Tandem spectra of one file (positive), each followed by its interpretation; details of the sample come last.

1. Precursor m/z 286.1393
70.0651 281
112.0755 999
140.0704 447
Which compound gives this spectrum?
Likely formula C12H19N3O5 ([M+H]+, ion C12H20N3O5+). Likely class: Carboxylic acids and derivatives. Estimated probability 1.00. Observed at 1.8 min.
Assigned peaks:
  140.0704 = C7H10NO2+
  112.0755 = C6H10NO+
  70.0651 = C4H8N+
Chance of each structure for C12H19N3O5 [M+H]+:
  CC(=O)N1CCCC1C(=O)NC(CCC(N)=O)C(=O)O (in silico), p=15%
  not listed, p=85%

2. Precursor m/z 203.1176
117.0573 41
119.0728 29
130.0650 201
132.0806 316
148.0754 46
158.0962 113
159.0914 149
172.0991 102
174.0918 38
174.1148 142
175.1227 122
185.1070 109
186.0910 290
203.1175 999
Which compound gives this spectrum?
Likely formula C12H14N2O ([M+H]+, ion C12H15N2O+). Estimated probability 0.73. Observed at 1.8 min.
Assigned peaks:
  203.1175 = C12H15N2O+ (precursor)
  186.0910 = C12H12NO+ (loss of NH3)
  185.1070 = C12H13N2+ (loss of H2O)
  175.1227 = C11H15N2+ (loss of CO)
  174.1148 = C11H14N2+•
  174.0918 = C11H12NO+ (loss of CH3N)
  172.0991 = C11H12N2+•
  159.0914 = C10H11N2+ (loss of C2H4O)
  158.0962 = C11H12N+ (loss of CH3NO)
  148.0754 = C9H10NO+ (loss of C3H5N)
  132.0806 = C9H10N+ (loss of C3H5NO)
  130.0650 = C9H8N+ (loss of C3H7NO)
  117.0573 = C8H7N+•

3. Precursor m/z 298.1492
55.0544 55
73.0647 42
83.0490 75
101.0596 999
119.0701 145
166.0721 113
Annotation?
Likely formula C11H20O8 ([M+NH4]+, ion C11H24NO8+). Estimated probability 0.98. Observed at 1.8 min.
Assigned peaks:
  119.0701 = C5H11O3+
  101.0596 = C5H9O2+
  83.0490 = C5H7O+
  73.0647 = C4H9O+
  55.0544 = C4H7+

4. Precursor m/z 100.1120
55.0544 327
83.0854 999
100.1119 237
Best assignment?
Composition C6H14N+; not identified further. Likely class: Organonitrogen compounds. Estimated probability 1.00. Observed at 1.9 min.
Assigned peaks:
  100.1119 = C6H14N+ (precursor)
  83.0854 = C6H11+ (loss of NH3)
  55.0544 = C4H7+ (loss of C2H7N)

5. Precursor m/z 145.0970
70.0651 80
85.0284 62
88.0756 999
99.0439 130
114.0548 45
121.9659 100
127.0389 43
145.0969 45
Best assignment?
Likely formula C6H12N2O2 ([M+H]+, ion C6H13N2O2+). Estimated probability 0.99. Observed at 2.0 min.
Assigned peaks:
  145.0969 = C6H13N2O2+ (precursor)
  114.0548 = C5H8NO2+ (loss of CH5N)
  99.0439 = C5H7O2+ (loss of CH6N2)
  88.0756 = C4H10NO+ (loss of C2H3NO)
  85.0284 = C4H5O2+ (loss of C2H8N2)
  70.0651 = C4H8N+ (loss of C2H5NO2)
Chance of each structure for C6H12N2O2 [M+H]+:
  N-methylmorpholine-4-carboxamide, CNC(=O)N1CCOCC1, p=47%
  not listed, p=53%

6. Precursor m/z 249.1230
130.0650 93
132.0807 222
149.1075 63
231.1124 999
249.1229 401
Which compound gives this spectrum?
Likely formula C13H16N2O3 ([M+H]+, ion C13H17N2O3+). Estimated probability 0.90. Observed at 2.0 min.
Assigned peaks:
  249.1229 = C13H17N2O3+ (precursor)
  231.1124 = C13H15N2O2+ (loss of H2O)
  149.1075 = C9H13N2+
  132.0807 = C9H10N+
  130.0650 = C9H8N+

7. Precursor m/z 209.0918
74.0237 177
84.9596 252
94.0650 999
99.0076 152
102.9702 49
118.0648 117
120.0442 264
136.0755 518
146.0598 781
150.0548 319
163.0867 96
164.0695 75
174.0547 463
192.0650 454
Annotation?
Putatively Kynurenine (C10H12N2O3, [M+H]+): Nc1ccccc1C(=O)CC(N)C(=O)O. Class: Organic oxygen compounds > Organooxygen compounds. Observed at 2.2 min.
Assigned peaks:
  192.0650 = C10H10NO3+ (loss of NH3)
  174.0547 = C10H8NO2+ (loss of H2O + NH3)
  164.0695 = C9H10NO2+ (loss of CH3NO)
  163.0867 = C9H11N2O+ (loss of CH2O2)
  150.0548 = C8H8NO2+ (loss of C2H5NO)
  146.0598 = C9H8NO+ (loss of CH5NO2)
  136.0755 = C8H10NO+ from *CC(=O)c1ccccc1N
  120.0442 = C7H6NO+ from *C(=O)c1ccccc1N
  118.0648 = C8H8N+ (loss of C2H5NO3)
  99.0076 = C4H3O3+
  94.0650 = C6H8N+ from *c1ccccc1N
  74.0237 = C2H4NO2+

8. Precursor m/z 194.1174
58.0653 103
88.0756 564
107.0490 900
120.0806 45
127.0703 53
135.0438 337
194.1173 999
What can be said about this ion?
Composition C11H16NO2+; not identified further. Estimated probability 1.00. Observed at 2.3 min.
Assigned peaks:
  194.1173 = C11H16NO2+ (precursor)
  135.0438 = C8H7O2+ (loss of C3H9N)
  120.0806 = C8H10N+ (loss of C3H6O2)
  107.0490 = C7H7O+ (loss of C4H9NO)
  88.0756 = C4H10NO+
  58.0653 = C3H8N+

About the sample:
Organism or sample type: Nicotiana benthamiana
Mass spectrometer: Q Exactive
Study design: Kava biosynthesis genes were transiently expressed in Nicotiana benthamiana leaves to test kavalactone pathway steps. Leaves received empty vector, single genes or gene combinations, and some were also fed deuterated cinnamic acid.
This injection: treatment: fed cinnamic acid-d6; genotype: transient expression of PmSPS1, KOMT1 and CYP719A26
Data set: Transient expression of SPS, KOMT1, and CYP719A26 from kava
Keywords: PmCYP719A26, kava
